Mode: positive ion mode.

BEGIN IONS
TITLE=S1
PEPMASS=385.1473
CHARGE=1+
59.0501 11 C3H7O+
59.0612 27
81.0706 3 C6H9+
87.0448 9 C4H7O2+
88.1129 16
89.0605 10 C4H9O2+
91.9328 6
96.9218 2
102.1282 3
103.0759 40 C5H11O2+
109.0655 3 C7H9O+
111.0445 4 C6H7O2+
133.0865 3 C6H13O3+
213.0738 15 C8H14NaO5+
213.2617 2
215.1036 2 C12H16NaO2+
217.1073 4
239.0895 4 C10H16NaO5+
257.8494 3
283.1762 3
369.4075 2
385.1466 100 C16H26NaO9+ (precursor)
END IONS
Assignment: Likely formula C16H26O9 ([M+Na]+, ion C16H26NaO9+). Likely class: Carboxylic acids and derivatives. Estimated probability 0.98. tR 1.7 min.
Possible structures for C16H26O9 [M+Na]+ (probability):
O=C(O)CCCCC(=O)OCCOC(=O)CCCCC(=O)OCCO (in silico), p=10%
not listed, p=90%

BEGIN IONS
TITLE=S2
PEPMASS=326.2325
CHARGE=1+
56.0503 9 C3H6N+
59.0613 12
72.0816 16 C4H10N+ (*CNC(C)C)
74.0608 38 C3H8NO+
88.1129 8
91.0548 4 C7H7+ benzyl/tropylium
98.0972 11 C6H12N+
103.0760 4
107.0500 4 C7H7O+ hydroxybenzyl
107.0862 2
116.1074 100 C6H14NO+ (*CC(O)CNC(C)C)
117.1110 4
133.0651 4 C9H9O+
135.0808 4
147.0811 4 C10H11O+
194.0375 4
249.0434 2
295.0475 5
326.2330 83 C18H32NO4+ (precursor)
END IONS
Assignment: Level 2: Bisoprolol | C18H31NO4 | [M+H]+ | CC(C)NCC(O)COc1ccc(COCCOC(C)C)cc1. Class: Benzenoids > Benzene and substituted derivatives. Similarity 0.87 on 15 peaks. tR 1.8 min.

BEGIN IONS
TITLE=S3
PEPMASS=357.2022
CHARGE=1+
59.0613 100 C2H7N2+
60.0816 10 C3H10N+
74.0972 3
88.1127 7 C5H14N+
103.0760 24 C5H11O2+
104.0792 10
105.0802 6
297.1140 14
END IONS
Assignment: The ion is C17H29N2O6+. This ion alone may not settle the call. Estimated probability 0.91. tR 1.9 min.

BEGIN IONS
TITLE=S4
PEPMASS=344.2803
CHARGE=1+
59.0612 18
60.0816 5 C3H10N+
69.0709 3
81.0704 7 C6H9+
85.0291 100 C4H5O2+
88.1129 4
89.0603 4
95.0861 6 C7H11+
102.1144 3
105.0340 7 C7H5O+
105.0700 3
130.0864 16 C6H12NO2+
163.0761 8 C10H11O2+
256.2657 5 C16H34NO+ (loss of C3H4O3)
260.9606 9
302.1458 8
344.2795 37 C19H38NO4+ (precursor)
END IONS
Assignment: The ion is C19H38NO4+. Likely class: Fatty Acyls. Estimated probability 0.99. tR 2.5 min.

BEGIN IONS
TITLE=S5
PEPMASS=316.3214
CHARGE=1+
57.0707 5 C4H9+
59.0613 2
63.0269 1
67.9966 1
70.0660 6 C4H8N+
85.1016 1 C6H13+
86.0613 1 C4H8NO+
88.0764 11 C4H10NO+
91.9330 1
102.0920 11 C5H12NO+
106.0865 5 C4H12NO2+
125.8387 1
254.2483 2
298.3107 5 C19H40NO+ (loss of H2O)
316.3210 100 C19H42NO2+ (precursor)
END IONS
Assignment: Level 3: related to the [M+H]+ ion of 2,2'-(Tetradecylimino)diethanol, CCCCCCCCCCCCCCN(CCO)CCO, with +CH2 (+14.0157 Da). Likely C19H41NO2, observed as [M+H]+. Likely change: one more CH2 (methylated form or homolog). The scaffold is a hypothesis. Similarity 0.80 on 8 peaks. tR 3.4 min.

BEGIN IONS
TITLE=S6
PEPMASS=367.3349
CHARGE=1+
57.0709 5 C4H9+
59.0615 6
69.0708 10 C5H9+
71.0863 10 C5H11+
80.0696 5
81.0707 33 C6H9+
88.1128 29
91.9326 30
95.0862 35 C7H11+
103.0760 6
105.0703 6 C8H9+
107.0862 6 C8H11+
123.1165 5 C9H15+
133.1017 25 C10H13+
138.1824 6
145.1014 31 C11H13+
147.1178 8 C11H15+
159.1167 38 C12H15+
173.1330 10 C13H17+
271.8191 6
356.2959 6
367.3367 100 C27H43+ (precursor)
END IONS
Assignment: The ion is C27H43+. Likely class: Steroids and steroid derivatives. Estimated probability 0.99. tR 10.8 min.
Possible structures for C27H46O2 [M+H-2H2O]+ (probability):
4beta-hydroxy-cholesterol (LMST01010014), CC(C)CCCC(C)C1CCC2C3CC=C4C(O)C(O)CCC4(C)C3CCC12C, p=7%
20S-Hydroxycholesterol, CC(C)CCCC(C)(O)C1CCC2C3CC=C4CC(O)CCC4(C)C3CCC21C, p=7%
26-hydroxycholesterol, CC(CO)CCCC(C)C1CCC2C3CC=C4CC(O)CCC4(C)C3CCC12C, p=7%
CC(C)CCCC(C)C1(O)CCC2C3CC=C4CC(O)CCC4(C)C3CCC21C, p=7%
not listed, p=72%

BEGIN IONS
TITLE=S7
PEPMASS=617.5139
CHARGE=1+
67.0551 28 C5H7+
69.0707 14 C5H9+
79.0550 13 C6H7+
81.0706 35 C6H9+
91.9281 8
91.9341 14
93.0707 24 C7H9+
95.0861 39 C7H11+
97.1017 7 C7H13+
105.0706 6 C8H9+
107.0858 14 C8H11+
109.1016 15 C8H13+
119.0858 14 C9H11+
121.1014 18 C9H13+
123.1171 7 C9H15+
135.1173 19 C10H15+
149.1327 6 C11H17+
261.2213 5 C18H29O+
339.2891 8 C21H39O3+
515.2448 5
599.5030 22 C39H67O4+ (loss of H2O)
617.5143 100 C39H69O5+ (precursor)
END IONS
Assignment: Tentative composition C39H69O5+. Estimated probability 0.70. tR 13.2 min.

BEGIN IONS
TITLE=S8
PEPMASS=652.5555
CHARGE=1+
57.0707 54 C4H9+
59.0612 10
67.0551 32 C5H7+
69.0707 8 C5H9+
71.0863 29 C5H11+
79.0550 6 C6H7+
81.0706 45 C6H9+
83.0862 7 C6H11+
85.1017 16 C6H13+
88.1128 8
93.0707 9 C7H9+
95.0862 40 C7H11+
109.1019 18 C8H13+
127.1121 32 C8H15O+
155.1431 19 C10H19O+
263.2375 8 C18H31O+
355.2848 100 C21H39O4+
356.2880 16
463.3784 65 C29H51O4+
464.3826 12
491.4098 57 C31H55O4+
492.4143 15
END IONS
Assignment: Tentative composition C39H74NO6+. tR 13.7 min.

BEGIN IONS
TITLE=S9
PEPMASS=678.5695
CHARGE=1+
57.0707 44 C4H9+
59.0612 22
67.0551 37 C5H7+
69.0707 8 C5H9+
71.0863 50 C5H11+
79.0549 11 C6H7+
81.0706 59 C6H9+
85.1017 39 C6H13+
91.9328 58
93.0705 31 C7H9+
95.0861 85 C7H11+
107.0860 11 C8H11+
109.1014 11 C8H13+
121.1010 19 C9H13+
135.1172 10 C10H15+
155.1432 44 C10H19O+
261.2229 8 C18H29O+
355.2850 22 C21H39O4+
383.3149 86 C23H43O4+
489.3940 100 C31H53O4+
490.3996 10
678.5639 11 C41H76NO6+ (precursor)
END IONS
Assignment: [M+NH4]+ of TG 38:3, C41H72O6 (rule-based lipid annotation). Only the total of carbons and double bonds is known. tR 13.8 min.

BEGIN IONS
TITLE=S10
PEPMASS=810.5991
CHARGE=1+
60.0817 3
71.0738 2
81.0706 2
82.0658 2
86.0971 26 C5H12N+
125.0002 11 C2H6O4P+
146.9819 12
184.0736 100
252.2690 3
264.2687 26 C18H34N+
282.2806 2
612.6106 2
630.6193 4 C42H80NO2+
792.6742 3
810.5975 11 C46H85NO8P+ (precursor)
END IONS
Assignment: [M+H]+ of PC 38:4, C46H84NO8P. Estimated probability 0.95. tR 14.1 min.

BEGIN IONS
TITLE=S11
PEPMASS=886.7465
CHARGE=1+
67.0551 50 C5H7+
69.0706 22 C5H9+
79.0550 18 C6H7+
81.0707 68 C6H9+
83.0861 18 C6H11+
91.9327 20
93.0704 23 C7H9+
95.0862 65 C7H11+
97.1020 15 C7H13+
107.0862 13 C8H11+
109.1019 35 C8H13+
121.1016 20 C9H13+
127.1119 19 C8H15O+
133.1015 14 C10H13+
135.1171 18 C10H15+
184.0738 36
573.4877 22 C37H65O4+
589.4834 100 C37H65O5+
590.4873 21
591.4952 19
599.5048 40 C39H67O4+
615.5031 18 C39H67O5+
END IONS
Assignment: The ion is best explained as C55H100NO7+. tR 14.7 min.

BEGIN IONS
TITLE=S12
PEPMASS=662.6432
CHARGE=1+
59.0501 2
67.0550 3
69.0708 3
81.0705 3
82.0658 17 C5H8N+
95.0863 4
250.2525 3
252.2688 8 C17H34N+
262.2532 35 C18H32N+
264.2687 100 C18H34N+
265.2728 11
278.2850 9 C19H36N+
282.2789 11 C18H36NO+
327.0774 10
383.1407 10
439.2038 10
495.2664 21
551.3303 5
607.3913 9
626.6252 6 C43H80NO+ (loss of 2 H2O)
644.6343 39 C43H82NO2+ (loss of H2O)
645.6368 9
END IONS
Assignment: ceramide; Cer 43:2;O2; C43H83NO3; [M+H]+. Sum composition; the individual chains are not resolved. tR 14.8 min.

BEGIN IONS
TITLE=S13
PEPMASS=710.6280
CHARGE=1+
57.0708 68 C4H9+
59.0613 100
67.0550 43 C5H7+
69.0707 35 C5H9+
71.0864 52 C5H11+
81.0706 58 C6H9+
83.0862 34 C6H11+
85.1019 32 C6H13+
91.9322 19
95.0861 68 C7H11+
97.1019 24 C7H13+
109.1017 35 C8H13+
121.1017 21 C9H13+
127.1122 30 C8H15O+
155.1433 17 C10H19O+
411.3479 38 C25H47O4+
437.3631 79 C27H49O4+
439.3781 65 C27H51O4+
465.3951 58 C29H53O4+
493.4265 21 C31H57O4+
521.4573 66 C33H61O4+
549.4891 60 C35H65O4+
END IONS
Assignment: Lipid: TG 40:1 (C43H80O6, [M+NH4]+). Sum composition; the individual chains are not resolved. tR 15.0 min.

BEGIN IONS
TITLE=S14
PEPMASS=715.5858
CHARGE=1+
57.0708 4 C4H9+
59.0612 3
67.0551 5 C5H7+
69.0707 4 C5H9+
71.0864 13 C5H11+
73.0294 5 C3H5O2+
81.0706 5 C6H9+
83.0863 4 C6H11+
85.1019 3 C6H13+
95.0859 10 C7H11+
97.1021 4 C7H13+
99.0812 3 C6H11O+
109.1017 5 C8H13+
147.1165 5 C11H15+
249.9943 2
309.1266 3
333.7765 3
369.3524 13
411.3489 3
698.6250 3
713.9211 3
715.5859 100 C43H80NaO6+ (precursor)
END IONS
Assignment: Tentative composition C43H80NaO6+. tR 15.1 min.

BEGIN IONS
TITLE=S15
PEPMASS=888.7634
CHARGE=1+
67.0551 57 C5H7+
69.0707 36 C5H9+
71.0863 18 C5H11+
79.0549 18 C6H7+
81.0707 84 C6H9+
83.0863 34 C6H11+
93.0706 23 C7H9+
95.0862 90 C7H11+
97.1019 21 C7H13+
107.0862 18 C8H11+
109.1018 45 C8H13+
121.1016 28 C9H13+
123.1172 22 C9H15+
135.1170 22 C10H15+
577.5159 13
589.4837 100 C37H65O5+
590.4864 21
591.4997 81 C37H67O5+
592.5028 15
601.5204 81 C39H69O4+
602.5264 15
615.4999 30 C39H67O5+
END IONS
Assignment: Tentative composition C55H102NO7+. tR 15.1 min.

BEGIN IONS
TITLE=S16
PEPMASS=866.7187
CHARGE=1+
67.0551 28 C5H7+
69.0707 22 C5H9+
79.0550 21 C6H7+
81.0707 48 C6H9+
83.0863 20 C6H11+
91.0550 21 C7H7+
93.0706 25 C7H9+
95.0862 50 C7H11+
105.0705 27 C8H9+
107.0861 23 C8H11+
109.1018 22 C8H13+
119.0859 16 C9H11+
121.1015 19 C9H13+
133.1015 20 C10H13+
145.1014 17 C11H13+
159.1171 40 C12H15+
161.1328 18 C12H17+
367.3364 54 C27H43+
368.3403 20
399.3629 100 C28H47O+
400.3664 37
403.3140 25
END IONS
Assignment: Tentative composition C55H96NO6+. tR 15.5 min.

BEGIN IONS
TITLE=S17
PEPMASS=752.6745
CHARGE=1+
57.0708 46 C4H9+
59.0613 19
67.0551 42 C5H7+
69.0708 41 C5H9+
71.0864 63 C5H11+
81.0707 56 C6H9+
83.0863 34 C6H11+
85.1020 30 C6H13+
88.1129 92
93.0706 17 C7H9+
95.0862 75 C7H11+
97.1018 20 C7H13+
109.1017 38 C8H13+
123.1173 16 C9H15+
453.3948 74 C28H53O4+
465.3932 16 C29H53O4+
467.4124 30 C29H55O4+
479.4103 100 C30H55O4+
481.4271 18 C30H57O4+
493.4245 36 C31H57O4+
563.5036 50 C36H67O4+
577.5187 31 C37H69O4+
END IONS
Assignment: The ion is C46H90NO6+. Likely class: Glycerolipids. Estimated probability 0.95. tR 15.6 min.

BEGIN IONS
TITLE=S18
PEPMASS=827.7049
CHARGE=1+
67.0551 7 C5H7+
69.0707 7 C5H9+
71.0863 15 C5H11+
81.0706 12 C6H9+
83.0861 6 C6H11+
85.1019 7 C6H13+
86.0971 3 C5H12N+
91.9308 7
91.9692 5
95.0862 15 C7H11+
97.1018 5 C7H13+
109.1017 7 C8H13+
111.1172 2 C8H15+
125.0002 3 C2H6O4P+
184.0737 35
523.4702 3
549.4897 4
550.4905 2
571.4697 8
577.5198 2
578.5229 2
827.7101 100 C48H96N2O6P+ (precursor)
END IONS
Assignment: [M+H]+ of SM 43:2;O2, C48H95N2O6P (rule-based lipid annotation). Only the total of carbons and double bonds is known. tR 16.4 min.

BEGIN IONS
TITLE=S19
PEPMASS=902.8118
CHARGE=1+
67.0551 43 C5H7+
69.0707 27 C5H9+
71.0864 20 C5H11+
79.0550 14 C6H7+
81.0706 58 C6H9+
83.0862 24 C6H11+
85.1020 15 C6H13+
91.9290 9
93.0705 20 C7H9+
95.0862 56 C7H11+
97.1019 20 C7H13+
107.0862 10 C8H11+
109.1017 33 C8H13+
121.1018 22 C9H13+
123.1172 12 C9H15+
135.1170 16 C10H15+
601.5209 59 C39H69O4+
602.5227 17
603.5358 100 C39H71O4+
604.5381 23
605.5514 43 C39H73O4+
606.5565 11
END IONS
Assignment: Likely formula C57H104O6 ([M+NH4]+, ion C57H108NO6+). Likely class: Glycerolipids. Estimated probability 0.98. tR 16.9 min.

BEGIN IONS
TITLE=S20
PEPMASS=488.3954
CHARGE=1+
57.0708 65 C4H9+
59.0613 33
73.0293 31 C3H5O2+
76.0188 5
80.9486 14
88.1131 8
91.9309 14
100.9890 7
102.1285 30
109.1022 9 C8H13+
127.1120 53 C8H15O+
188.1381 8
243.8636 7
327.2540 100 C19H35O4+
328.2535 9
347.7214 8
END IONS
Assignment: The ion is C27H54NO6+. Likely class: Glycerolipids. Estimated probability 1.00. tR 18.9 min.

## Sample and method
Species: Homo sapiens
Mass spectrometer: Q-Exactive
Preparation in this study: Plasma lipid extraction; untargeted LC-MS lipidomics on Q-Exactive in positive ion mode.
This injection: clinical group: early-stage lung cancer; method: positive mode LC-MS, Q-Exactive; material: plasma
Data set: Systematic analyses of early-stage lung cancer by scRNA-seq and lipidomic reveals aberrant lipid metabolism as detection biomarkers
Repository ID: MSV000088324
